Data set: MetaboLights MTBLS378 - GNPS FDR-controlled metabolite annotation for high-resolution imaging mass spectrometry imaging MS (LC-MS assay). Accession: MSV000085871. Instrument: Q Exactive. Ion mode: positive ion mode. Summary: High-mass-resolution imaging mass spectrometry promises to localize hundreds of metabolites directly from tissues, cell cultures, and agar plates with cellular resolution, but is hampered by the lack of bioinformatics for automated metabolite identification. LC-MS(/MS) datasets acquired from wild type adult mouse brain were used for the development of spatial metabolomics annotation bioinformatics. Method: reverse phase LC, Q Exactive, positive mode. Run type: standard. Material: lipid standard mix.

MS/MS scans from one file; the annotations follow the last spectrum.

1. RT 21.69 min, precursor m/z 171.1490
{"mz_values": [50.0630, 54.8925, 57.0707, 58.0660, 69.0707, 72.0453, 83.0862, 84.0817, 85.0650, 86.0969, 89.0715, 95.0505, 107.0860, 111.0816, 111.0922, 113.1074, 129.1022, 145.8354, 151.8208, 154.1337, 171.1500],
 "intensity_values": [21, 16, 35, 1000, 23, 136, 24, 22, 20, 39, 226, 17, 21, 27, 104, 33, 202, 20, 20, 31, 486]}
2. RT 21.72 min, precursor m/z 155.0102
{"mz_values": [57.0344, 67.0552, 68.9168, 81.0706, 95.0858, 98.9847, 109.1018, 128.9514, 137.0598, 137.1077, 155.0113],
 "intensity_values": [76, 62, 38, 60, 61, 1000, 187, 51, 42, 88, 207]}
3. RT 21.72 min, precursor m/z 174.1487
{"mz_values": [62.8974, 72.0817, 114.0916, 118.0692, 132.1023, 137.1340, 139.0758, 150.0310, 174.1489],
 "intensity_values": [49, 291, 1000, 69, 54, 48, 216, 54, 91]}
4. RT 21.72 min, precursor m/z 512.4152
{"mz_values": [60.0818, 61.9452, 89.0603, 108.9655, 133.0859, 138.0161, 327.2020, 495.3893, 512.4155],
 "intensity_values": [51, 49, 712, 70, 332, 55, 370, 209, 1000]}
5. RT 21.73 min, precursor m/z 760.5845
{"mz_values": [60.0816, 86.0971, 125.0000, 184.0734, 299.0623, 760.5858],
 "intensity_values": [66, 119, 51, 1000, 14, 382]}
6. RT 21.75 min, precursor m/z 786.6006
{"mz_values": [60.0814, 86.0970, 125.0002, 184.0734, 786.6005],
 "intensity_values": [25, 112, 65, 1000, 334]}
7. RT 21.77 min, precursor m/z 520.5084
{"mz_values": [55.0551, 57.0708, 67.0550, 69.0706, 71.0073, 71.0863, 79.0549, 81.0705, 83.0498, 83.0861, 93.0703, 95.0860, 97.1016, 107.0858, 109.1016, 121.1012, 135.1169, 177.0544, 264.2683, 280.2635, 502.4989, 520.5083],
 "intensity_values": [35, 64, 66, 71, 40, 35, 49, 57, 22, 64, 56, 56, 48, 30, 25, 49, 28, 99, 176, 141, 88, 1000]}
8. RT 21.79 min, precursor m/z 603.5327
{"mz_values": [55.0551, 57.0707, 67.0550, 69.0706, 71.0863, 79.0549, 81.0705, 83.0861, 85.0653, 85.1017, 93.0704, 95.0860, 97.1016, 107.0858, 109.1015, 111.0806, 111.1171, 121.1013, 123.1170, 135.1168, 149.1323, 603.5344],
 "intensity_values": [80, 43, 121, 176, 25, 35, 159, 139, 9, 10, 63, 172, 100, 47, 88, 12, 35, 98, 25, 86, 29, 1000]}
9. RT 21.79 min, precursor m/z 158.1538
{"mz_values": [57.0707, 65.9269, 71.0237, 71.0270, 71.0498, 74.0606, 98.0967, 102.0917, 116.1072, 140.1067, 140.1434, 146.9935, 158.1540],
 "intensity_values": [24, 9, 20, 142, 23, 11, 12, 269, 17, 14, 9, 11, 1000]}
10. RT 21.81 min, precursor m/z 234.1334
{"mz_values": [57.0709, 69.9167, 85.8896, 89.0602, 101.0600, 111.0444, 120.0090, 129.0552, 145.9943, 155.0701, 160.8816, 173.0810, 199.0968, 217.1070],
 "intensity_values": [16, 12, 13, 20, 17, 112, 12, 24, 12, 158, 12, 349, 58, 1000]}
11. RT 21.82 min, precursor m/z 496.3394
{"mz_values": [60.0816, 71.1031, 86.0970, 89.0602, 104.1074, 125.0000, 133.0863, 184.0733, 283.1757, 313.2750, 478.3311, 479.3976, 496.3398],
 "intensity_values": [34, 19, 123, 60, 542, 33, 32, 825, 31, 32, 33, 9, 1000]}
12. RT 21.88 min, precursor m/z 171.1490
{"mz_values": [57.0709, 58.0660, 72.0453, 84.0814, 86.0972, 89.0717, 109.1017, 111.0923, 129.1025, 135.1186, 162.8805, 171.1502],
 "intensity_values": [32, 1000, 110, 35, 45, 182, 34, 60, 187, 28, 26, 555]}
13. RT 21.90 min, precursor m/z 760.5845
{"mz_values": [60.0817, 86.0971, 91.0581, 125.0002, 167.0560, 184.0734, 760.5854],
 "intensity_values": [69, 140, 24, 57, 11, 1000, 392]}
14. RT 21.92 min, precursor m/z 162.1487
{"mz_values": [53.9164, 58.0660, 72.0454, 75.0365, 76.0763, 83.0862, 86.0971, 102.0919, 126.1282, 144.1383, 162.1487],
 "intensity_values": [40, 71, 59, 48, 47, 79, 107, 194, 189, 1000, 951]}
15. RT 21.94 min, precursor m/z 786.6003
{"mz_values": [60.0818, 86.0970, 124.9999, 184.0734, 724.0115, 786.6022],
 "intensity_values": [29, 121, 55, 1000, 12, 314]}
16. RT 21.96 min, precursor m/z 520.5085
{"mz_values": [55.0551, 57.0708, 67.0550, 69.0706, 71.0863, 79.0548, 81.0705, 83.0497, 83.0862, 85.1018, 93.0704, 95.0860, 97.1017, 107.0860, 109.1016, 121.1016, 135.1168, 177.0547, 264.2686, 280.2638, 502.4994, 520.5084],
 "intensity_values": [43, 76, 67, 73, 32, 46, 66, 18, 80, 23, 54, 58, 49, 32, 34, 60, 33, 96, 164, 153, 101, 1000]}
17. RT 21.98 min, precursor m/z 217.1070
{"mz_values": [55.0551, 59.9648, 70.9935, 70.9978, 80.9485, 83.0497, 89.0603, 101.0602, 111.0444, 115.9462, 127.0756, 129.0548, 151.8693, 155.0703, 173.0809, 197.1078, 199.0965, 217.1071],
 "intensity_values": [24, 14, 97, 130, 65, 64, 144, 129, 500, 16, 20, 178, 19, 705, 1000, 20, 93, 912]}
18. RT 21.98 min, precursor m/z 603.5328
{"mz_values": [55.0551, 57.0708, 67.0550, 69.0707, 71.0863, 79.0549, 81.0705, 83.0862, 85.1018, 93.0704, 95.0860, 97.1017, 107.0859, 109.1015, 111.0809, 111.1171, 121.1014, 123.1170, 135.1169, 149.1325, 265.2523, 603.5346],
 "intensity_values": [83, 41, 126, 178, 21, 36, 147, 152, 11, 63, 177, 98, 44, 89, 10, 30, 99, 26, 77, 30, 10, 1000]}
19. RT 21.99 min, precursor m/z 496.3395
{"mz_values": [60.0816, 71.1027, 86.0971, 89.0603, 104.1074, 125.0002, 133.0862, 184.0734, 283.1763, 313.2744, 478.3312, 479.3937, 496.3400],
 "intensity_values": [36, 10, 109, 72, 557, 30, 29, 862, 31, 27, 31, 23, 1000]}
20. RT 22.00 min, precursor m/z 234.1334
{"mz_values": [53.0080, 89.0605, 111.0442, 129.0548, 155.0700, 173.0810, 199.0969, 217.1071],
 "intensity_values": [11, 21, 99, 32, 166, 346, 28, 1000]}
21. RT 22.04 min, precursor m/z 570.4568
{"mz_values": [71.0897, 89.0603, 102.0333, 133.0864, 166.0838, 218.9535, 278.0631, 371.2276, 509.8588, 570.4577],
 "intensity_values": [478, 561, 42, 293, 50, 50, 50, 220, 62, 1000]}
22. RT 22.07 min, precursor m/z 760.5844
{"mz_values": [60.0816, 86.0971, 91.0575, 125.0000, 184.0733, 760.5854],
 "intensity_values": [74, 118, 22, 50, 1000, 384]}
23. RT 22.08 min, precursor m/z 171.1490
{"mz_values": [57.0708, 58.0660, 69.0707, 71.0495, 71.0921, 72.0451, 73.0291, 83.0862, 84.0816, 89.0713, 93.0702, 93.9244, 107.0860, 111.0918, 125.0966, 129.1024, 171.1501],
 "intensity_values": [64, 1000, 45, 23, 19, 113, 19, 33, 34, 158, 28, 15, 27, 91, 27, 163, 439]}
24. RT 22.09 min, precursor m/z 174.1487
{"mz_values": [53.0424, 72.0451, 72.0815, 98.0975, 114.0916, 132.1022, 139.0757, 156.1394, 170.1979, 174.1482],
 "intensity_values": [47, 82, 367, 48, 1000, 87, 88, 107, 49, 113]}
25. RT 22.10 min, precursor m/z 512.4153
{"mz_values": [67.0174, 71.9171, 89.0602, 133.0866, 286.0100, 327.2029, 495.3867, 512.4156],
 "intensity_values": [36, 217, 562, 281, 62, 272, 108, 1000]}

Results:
1 (171.1490): Composition C9H19N2O+; not identified further.
Peak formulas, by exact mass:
171.1500 C9H19N2O+ precursor
129.1022 C6H13N2O+
111.0922 C6H11N2+
89.0715 C3H9N2O+
72.0453 C3H6NO+
58.0660 C3H8N+
Chance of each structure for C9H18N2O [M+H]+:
3-Cyclohexyl-1,1-dimethylurea, CN(C)C(=O)NC1CCCCC1, p=11%
other, p=89%
2 (155.0102): Composition C3H8O5P+; not identified further.
Peak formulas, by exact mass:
155.0113 C3H8O5P+ precursor
98.9847 H4O4P+
57.0344 C3H5O+
Chance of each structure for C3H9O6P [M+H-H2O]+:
Glycerol 3-phosphate, O=P(O)(O)OCC(O)CO, p=30%
other, p=70%
3 (174.1487): Likely formula C9H19NO2 ([M+H]+, ion C9H20NO2+).
Peak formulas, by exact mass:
174.1489 C9H20NO2+ precursor
132.1023 C6H14NO2+
114.0916 C6H12NO+
72.0817 C4H10N+
Chance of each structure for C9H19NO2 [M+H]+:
CC(=O)CC(C)NC(C)(C)CO (in silico), p=14%
other, p=86%
4 (512.4152): Likely formula C26H54O8 ([M+NH4]+, ion C26H58NO8+). Class: Organooxygen compounds.
Peak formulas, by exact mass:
512.4155 C26H58NO8+ precursor
495.3893 C26H55O8+
327.2020 C14H31O8+
133.0859 C6H13O3+
89.0603 C4H9O2+
Chance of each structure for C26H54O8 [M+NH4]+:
Dodecylheptaglycol, CCCCCCCCCCCCOCCOCCOCCOCCOCCOCCOCCO, p=30%
CCCCCCCCCCC(C)OCCOCCOCCOCCOCCOCCOCCO (in silico), p=5%
other, p=65%
5 (760.5845): [M+H]+ of PC 34:1, C42H82NO8P (rule-based lipid annotation).
Peak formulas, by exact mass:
760.5858 C42H83NO8P+ precursor
86.0971 C5H12N+
60.0816 C3H10N+
6 (786.6006): Composition C44H85NO8P+; not identified further.
Peak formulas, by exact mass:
786.6005 C44H85NO8P+ precursor
86.0970 C5H12N+
7 (520.5084): Cer 18:1;O2/16:0, C34H67NO3, [M+H-H2O]+; ceramide by its class-specific fragments. Double-bond positions are not determined.
Peak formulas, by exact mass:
520.5083 C34H66NO2+ precursor
502.4989 C34H64NO+
280.2635 C18H34NO+
135.1169 C10H15+
121.1012 C9H13+
109.1016 C8H13+
107.0858 C8H11+
97.1016 C7H13+
95.0860 C7H11+
93.0703 C7H9+
83.0861 C6H11+
83.0498 C5H7O+
81.0705 C6H9+
79.0549 C6H7+
71.0863 C5H11+
69.0706 C5H9+
67.0550 C5H7+
57.0708 C4H9+
55.0551 C4H7+
8 (603.5327): Likely formula C39H72O5 ([M+H-H2O]+, ion C39H71O4+). Class: Glycerolipids.
Peak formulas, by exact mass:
603.5344 C39H71O4+ precursor
149.1323 C11H17+
135.1168 C10H15+
123.1170 C9H15+
121.1013 C9H13+
111.1171 C8H15+
111.0806 C7H11O+
109.1015 C8H13+
107.0858 C8H11+
97.1016 C7H13+
95.0860 C7H11+
93.0704 C7H9+
85.1017 C6H13+
85.0653 C5H9O+
83.0861 C6H11+
81.0705 C6H9+
79.0549 C6H7+
71.0863 C5H11+
69.0706 C5H9+
67.0550 C5H7+
57.0707 C4H9+
55.0551 C4H7+
9 (158.1538): Likely formula C9H19NO ([M+H]+, ion C9H20NO+).
Peak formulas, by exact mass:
158.1540 C9H20NO+ precursor
116.1072 C6H14NO+
102.0917 C5H12NO+
98.0967 C6H12N+
74.0606 C3H8NO+
71.0498 C4H7O+
57.0707 C4H9+
10 (234.1334): Composition C10H20NO5+; not identified further.
Peak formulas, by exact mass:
217.1070 C10H17O5+
199.0968 C10H15O4+
173.0810 C8H13O4+
155.0701 C8H11O3+
111.0444 C6H7O2+
11 (496.3394): [M+H]+ of LPC 16:0, C24H50NO7P (rule-based lipid annotation). The spectrum gives chain length, not branching or attachment site.
Peak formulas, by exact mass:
496.3398 C24H51NO7P+ precursor
478.3311 C24H49NO6P+
104.1074 C5H14NO+
86.0970 C5H12N+
60.0816 C3H10N+
12 (171.1490): Composition C9H19N2O+; not identified further.
Peak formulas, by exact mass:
171.1502 C9H19N2O+ precursor
129.1025 C6H13N2O+
111.0923 C6H11N2+
89.0717 C3H9N2O+
86.0972 C5H12N+
72.0453 C3H6NO+
58.0660 C3H8N+
Chance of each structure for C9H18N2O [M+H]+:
3-Cyclohexyl-1,1-dimethylurea, CN(C)C(=O)NC1CCCCC1, p=11%
other, p=89%
13 (760.5845): Fragments are those of a phosphatidylcholine. Mass fits PC 34:1, C42H82NO8P, as [M+H]+.
Peak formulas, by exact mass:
760.5854 C42H83NO8P+ precursor
86.0971 C5H12N+
60.0817 C3H10N+
14 (162.1487): Composition C8H20NO2+; not identified further.
Peak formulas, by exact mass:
162.1487 C8H20NO2+ precursor
144.1383 C8H18NO+
126.1282 C8H16N+
102.0919 C5H12NO+
86.0971 C5H12N+
83.0862 C6H11+
76.0763 C3H10NO+
72.0454 C3H6NO+
58.0660 C3H8N+
15 (786.6003): [M+H]+ of PC 36:2, C44H84NO8P (rule-based lipid annotation).
Peak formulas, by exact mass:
786.6022 C44H85NO8P+ precursor
86.0970 C5H12N+
16 (520.5085): Fragments are those of a ceramide. Mass fits Cer 18:1;O2/16:0, C34H67NO3, as [M+H-H2O]+.
Peak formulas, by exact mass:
520.5084 C34H66NO2+ precursor
502.4994 C34H64NO+
280.2638 C18H34NO+
264.2686 C18H34N+
135.1168 C10H15+
121.1016 C9H13+
109.1016 C8H13+
107.0860 C8H11+
97.1017 C7H13+
95.0860 C7H11+
93.0704 C7H9+
85.1018 C6H13+
83.0862 C6H11+
83.0497 C5H7O+
81.0705 C6H9+
79.0548 C6H7+
71.0863 C5H11+
69.0706 C5H9+
67.0550 C5H7+
57.0708 C4H9+
55.0551 C4H7+
17 (217.1070): Composition C10H17O5+; not identified further.
Peak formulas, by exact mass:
217.1071 C10H17O5+ precursor
199.0965 C10H15O4+
173.0809 C8H13O4+
155.0703 C8H11O3+
129.0548 C6H9O3+
111.0444 C6H7O2+
101.0602 C5H9O2+
89.0603 C4H9O2+
83.0497 C5H7O+
18 (603.5328): Likely formula C39H72O5 ([M+H-H2O]+, ion C39H71O4+). Class: Glycerolipids.
Peak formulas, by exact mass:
603.5346 C39H71O4+ precursor
149.1325 C11H17+
135.1169 C10H15+
123.1170 C9H15+
121.1014 C9H13+
111.1171 C8H15+
111.0809 C7H11O+
109.1015 C8H13+
107.0859 C8H11+
97.1017 C7H13+
95.0860 C7H11+
93.0704 C7H9+
85.1018 C6H13+
83.0862 C6H11+
81.0705 C6H9+
79.0549 C6H7+
71.0863 C5H11+
69.0707 C5H9+
67.0550 C5H7+
57.0708 C4H9+
55.0551 C4H7+
19 (496.3395): Fragments are those of a lysophosphatidylcholine. Mass fits LPC 16:0, C24H50NO7P, as [M+H]+. Branching and the place of the chain on the backbone are not determined.
Peak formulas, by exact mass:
496.3400 C24H51NO7P+ precursor
104.1074 C5H14NO+
86.0971 C5H12N+
60.0816 C3H10N+
20 (234.1334): Composition C10H20NO5+; not identified further.
Peak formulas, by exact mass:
217.1071 C10H17O5+
173.0810 C8H13O4+
155.0700 C8H11O3+
111.0442 C6H7O2+
21 (570.4568): Likely formula C29H60O9 ([M+NH4]+, ion C29H64NO9+). Class: Organooxygen compounds.
Peak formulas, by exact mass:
570.4577 C29H64NO9+ precursor
371.2276 C16H35O9+
133.0864 C6H13O3+
89.0603 C4H9O2+
Chance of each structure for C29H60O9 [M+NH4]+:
CCCCCCCCCCCCCOCCOCCOCCOCCOCCOCCOCCOCCO, p=21%
CCCCCCCCCCCCOCC(C)OCCOCCOCCOCCOCCOCCOCCO, p=3%
CC(C)CCCCCCCCCCOCCOCCOCCOCCOCCOCCOCCOCCO, p=3%
other, p=73%
22 (760.5844): phosphatidylcholine; PC 34:1; C42H82NO8P; [M+H]+.
Peak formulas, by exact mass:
760.5854 C42H83NO8P+ precursor
86.0971 C5H12N+
60.0816 C3H10N+
23 (171.1490): Composition C9H19N2O+; not identified further.
Peak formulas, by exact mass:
171.1501 C9H19N2O+ precursor
129.1024 C6H13N2O+
111.0918 C6H11N2+
89.0713 C3H9N2O+
72.0451 C3H6NO+
69.0707 C5H9+
58.0660 C3H8N+
57.0708 C4H9+
Chance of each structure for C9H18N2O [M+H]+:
3-Cyclohexyl-1,1-dimethylurea, CN(C)C(=O)NC1CCCCC1, p=11%
other, p=89%
24 (174.1487): Likely formula C9H19NO2 ([M+H]+, ion C9H20NO2+).
Peak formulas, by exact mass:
174.1482 C9H20NO2+ precursor
156.1394 C9H18NO+
132.1022 C6H14NO2+
114.0916 C6H12NO+
98.0975 C6H12N+
72.0815 C4H10N+
72.0451 C3H6NO+
Chance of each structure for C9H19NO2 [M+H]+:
CC(=O)CC(C)NC(C)(C)CO (in silico), p=14%
other, p=86%
25 (512.4153): Likely formula C26H54O8 ([M+NH4]+, ion C26H58NO8+). Class: Organooxygen compounds.
Peak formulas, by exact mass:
512.4156 C26H58NO8+ precursor
327.2029 C14H31O8+
133.0866 C6H13O3+
89.0602 C4H9O2+
67.0174 C4H3O+
Chance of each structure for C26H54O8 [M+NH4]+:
Dodecylheptaglycol, CCCCCCCCCCCCOCCOCCOCCOCCOCCOCCOCCO, p=30%
CCCCCCCCCCC(C)OCCOCCOCCOCCOCCOCCOCCO (in silico), p=5%
other, p=65%
